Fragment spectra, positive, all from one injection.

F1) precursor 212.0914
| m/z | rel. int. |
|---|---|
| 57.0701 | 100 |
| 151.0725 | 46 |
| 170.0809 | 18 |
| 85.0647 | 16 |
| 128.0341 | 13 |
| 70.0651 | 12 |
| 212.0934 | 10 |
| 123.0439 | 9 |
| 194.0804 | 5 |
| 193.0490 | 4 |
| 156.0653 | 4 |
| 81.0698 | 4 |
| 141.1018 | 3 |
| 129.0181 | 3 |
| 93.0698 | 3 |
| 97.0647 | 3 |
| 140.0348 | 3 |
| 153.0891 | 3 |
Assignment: Composition C10H14NO4+; not identified further. Retention time: 1.2 min.
Fragment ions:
  212.0934: precursor
  194.0804: C10H12NO3+ (loss of H2O)
  170.0809: C8H12NO3+ (loss of C2H2O)
  128.0341: C5H6NO3+ (loss of C5H8O)
  123.0439: C7H7O2+ (loss of C3H7NO2)
  85.0647: C5H9O+
  70.0651: C4H8N+
  57.0701: C4H9+

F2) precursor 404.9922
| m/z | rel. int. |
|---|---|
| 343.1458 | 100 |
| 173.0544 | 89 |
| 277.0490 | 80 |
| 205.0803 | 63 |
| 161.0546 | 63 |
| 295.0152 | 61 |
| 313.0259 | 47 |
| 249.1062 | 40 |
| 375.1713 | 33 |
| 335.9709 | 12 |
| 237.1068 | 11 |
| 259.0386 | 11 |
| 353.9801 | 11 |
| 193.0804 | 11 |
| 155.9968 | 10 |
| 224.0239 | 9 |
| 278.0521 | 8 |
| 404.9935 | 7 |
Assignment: No confident match or formula. Retention time: 1.2 min.

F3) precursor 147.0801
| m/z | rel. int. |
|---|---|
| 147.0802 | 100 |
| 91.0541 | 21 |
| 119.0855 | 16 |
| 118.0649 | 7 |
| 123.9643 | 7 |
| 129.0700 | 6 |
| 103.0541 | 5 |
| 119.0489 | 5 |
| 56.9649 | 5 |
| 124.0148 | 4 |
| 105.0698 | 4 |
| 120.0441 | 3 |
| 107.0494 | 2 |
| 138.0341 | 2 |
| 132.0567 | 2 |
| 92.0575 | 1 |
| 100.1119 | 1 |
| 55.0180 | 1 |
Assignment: Composition C10H11O+; not identified further. Retention time: 1.2 min.
Fragment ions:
  147.0802: precursor
  129.0700: C10H9+ (loss of H2O)
  119.0855: C9H11+ (loss of CO)
  119.0489: C8H7O+ (loss of C2H4)
  107.0494: C7H7O+ (loss of C3H4)
  105.0698: C8H9+ (loss of C2H2O)
  103.0541: C8H7+ (loss of C2H4O)
  91.0541: C7H7+ (loss of C3H4O)
  55.0180: C3H3O+ (loss of C7H8)

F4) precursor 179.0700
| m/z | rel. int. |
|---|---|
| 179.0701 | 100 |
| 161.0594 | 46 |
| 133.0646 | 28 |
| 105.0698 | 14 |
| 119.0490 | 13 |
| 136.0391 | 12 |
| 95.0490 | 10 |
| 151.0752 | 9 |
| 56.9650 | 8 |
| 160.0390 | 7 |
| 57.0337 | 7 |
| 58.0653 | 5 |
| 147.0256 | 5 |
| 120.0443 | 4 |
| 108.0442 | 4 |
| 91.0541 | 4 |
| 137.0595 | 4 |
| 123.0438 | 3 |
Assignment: Composition C10H11O3+; not identified further. Retention time: 1.2 min.
Fragment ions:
  179.0701: precursor
  161.0594: C10H9O2+ (loss of H2O)
  151.0752: C9H11O2+ (loss of CO)
  137.0595: C8H9O2+ (loss of C2H2O)
  133.0646: C9H9O+ (loss of CH2O2)
  123.0438: C7H7O2+ (loss of C3H4O)
  119.0490: C8H7O+ (loss of C2H4O2)
  105.0698: C8H9+ (loss of C2H2O3)
  95.0490: C6H7O+ (loss of C4H4O2)
  91.0541: C7H7+ (loss of C3H4O3)
  57.0337: C3H5O+

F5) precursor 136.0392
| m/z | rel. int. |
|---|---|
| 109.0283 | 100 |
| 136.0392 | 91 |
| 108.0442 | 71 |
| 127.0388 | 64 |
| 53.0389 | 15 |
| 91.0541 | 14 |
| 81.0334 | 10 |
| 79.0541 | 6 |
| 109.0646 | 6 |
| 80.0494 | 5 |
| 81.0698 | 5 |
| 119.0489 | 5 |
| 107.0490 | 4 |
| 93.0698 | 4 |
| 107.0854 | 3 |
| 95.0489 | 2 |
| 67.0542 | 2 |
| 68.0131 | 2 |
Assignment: Composition C7H6NO2+; not identified further. Retention time: 1.2 min.
Fragment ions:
  136.0392: precursor
  109.0283: C6H5O2+ (loss of HCN)
  108.0442: C6H6NO+ (loss of CO)
  81.0334: C5H5O+ (loss of C2HNO)
  80.0494: C5H6N+ (loss of C2O2)
  53.0389: C4H5+ (loss of C3HNO2)

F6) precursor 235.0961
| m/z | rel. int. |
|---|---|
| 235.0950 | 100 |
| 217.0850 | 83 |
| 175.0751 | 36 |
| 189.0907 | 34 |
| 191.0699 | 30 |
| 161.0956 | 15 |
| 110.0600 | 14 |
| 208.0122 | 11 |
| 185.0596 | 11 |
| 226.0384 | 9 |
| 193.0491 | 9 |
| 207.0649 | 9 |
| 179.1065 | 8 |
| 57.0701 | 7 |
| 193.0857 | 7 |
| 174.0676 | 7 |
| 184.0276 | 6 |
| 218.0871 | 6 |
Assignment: Likely formula C13H14O4 ([M+H]+, ion C13H15O4+). Retention time: 1.2 min.
Fragment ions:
  235.0950: precursor
  217.0850: C13H13O3+ (loss of H2O)
  207.0649: C11H11O4+ (loss of C2H4)
  193.0857: C11H13O3+ (loss of C2H2O)
  193.0491: C10H9O4+ (loss of C3H6)
  191.0699: C11H11O3+ (loss of C2H4O)
  189.0907: C12H13O2+ (loss of CH2O2)
  185.0596: C12H9O2+ (loss of CH6O2)
  179.1065: C11H15O2+ (loss of C2O2)
  175.0751: C11H11O2+ (loss of C2H4O2)
  161.0956: C11H13O+ (loss of C2H2O3)
  57.0701: C4H9+

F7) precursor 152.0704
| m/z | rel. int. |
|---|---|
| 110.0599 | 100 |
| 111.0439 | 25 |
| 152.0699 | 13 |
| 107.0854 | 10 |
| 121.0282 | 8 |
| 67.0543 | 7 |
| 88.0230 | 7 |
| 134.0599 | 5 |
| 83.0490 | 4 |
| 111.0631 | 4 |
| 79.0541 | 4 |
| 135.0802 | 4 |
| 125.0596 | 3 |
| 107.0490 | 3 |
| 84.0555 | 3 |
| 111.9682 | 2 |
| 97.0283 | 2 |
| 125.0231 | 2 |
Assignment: Composition C8H10NO2+; not identified further. Retention time: 1.2 min.
Fragment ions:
  152.0699: precursor
  134.0599: C8H8NO+ (loss of H2O)
  121.0282: C7H5O2+ (loss of CH5N)
  111.0439: C6H7O2+ (loss of C2H3N)
  110.0599: C6H8NO+ (loss of C2H2O)
  83.0490: C5H7O+ (loss of C3H3NO)
  79.0541: C6H7+ (loss of C2H3NO2)
  67.0543: C5H7+ (loss of C3H3NO2)

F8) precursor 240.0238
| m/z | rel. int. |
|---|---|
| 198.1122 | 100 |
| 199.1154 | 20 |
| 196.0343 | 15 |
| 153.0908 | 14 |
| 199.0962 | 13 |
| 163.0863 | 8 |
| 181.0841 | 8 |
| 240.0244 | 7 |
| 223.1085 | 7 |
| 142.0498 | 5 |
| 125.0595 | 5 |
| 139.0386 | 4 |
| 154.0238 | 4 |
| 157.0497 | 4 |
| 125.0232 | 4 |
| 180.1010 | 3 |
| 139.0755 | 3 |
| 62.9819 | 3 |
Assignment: No annotation. Retention time: 1.2 min.

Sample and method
Sample origin: Alternaria
Mass spectrometer: Q Exactive
Study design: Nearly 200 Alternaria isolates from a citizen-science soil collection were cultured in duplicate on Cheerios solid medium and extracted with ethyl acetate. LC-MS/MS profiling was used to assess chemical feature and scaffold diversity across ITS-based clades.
Run details: material: fungal culture extract; method: C18 reverse phase, positive ESI, Q Exactive; time: 3 weeks; extract: ethyl acetate
Project: Chemical and Genetic Fungal Diversity
Keywords: LCMS, ALTERNARIA
